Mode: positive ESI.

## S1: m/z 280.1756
	mz:83.0492 height:6 annotation:C5H7O+
	mz:83.0856 height:7 annotation:C6H11+
	mz:85.0285 height:5 annotation:C4H5O2+
	mz:89.0601 height:7 annotation:C4H9O2+
	mz:97.0284 height:6 annotation:C5H5O2+
	mz:101.0599 height:7 annotation:C5H9O2+
	mz:103.0389 height:8 annotation:C4H7O3+
	mz:111.0440 height:16 annotation:C6H7O2+
	mz:117.0547 height:8 annotation:C5H9O3+
	mz:127.0391 height:64 annotation:C6H7O3+
	mz:129.0546 height:10 annotation:C6H9O3+
	mz:145.0496 height:64 annotation:C6H9O4+
	mz:155.0704 height:13
	mz:163.0607 height:19 annotation:C6H11O5+
	mz:163.0738 height:5
	mz:173.0810 height:53
	mz:188.1065 height:5
	mz:199.0956 height:4
	mz:202.0864 height:5
	mz:206.0810 height:5
	mz:216.1018 height:5
	mz:217.1072 height:100 annotation:C10H17O5+ loss of C2H9NO
	mz:220.0966 height:7
	mz:220.1342 height:6
	mz:234.1133 height:12
	mz:235.1172 height:9 annotation:C10H19O6+ loss of C2H7N
	mz:244.0970 height:5
	mz:245.1007 height:6
	mz:248.0912 height:16
	mz:248.1288 height:9
	mz:262.0778 height:6
	mz:262.1076 height:21
	mz:262.1452 height:58
	mz:262.1733 height:6
	mz:263.1109 height:6
	mz:263.1387 height:7
ID: Ion C12H26NO6+, likely [M+NH4]+ of C12H22O6; structure open. Elutes at 3.7 min.

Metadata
Source given for the study: environmental samples
Acquired on: Q Exactive
Study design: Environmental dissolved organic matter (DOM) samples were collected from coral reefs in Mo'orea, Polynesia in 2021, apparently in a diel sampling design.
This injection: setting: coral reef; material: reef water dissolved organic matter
Data set: Moorea2021 Diel PearlJam Recharge
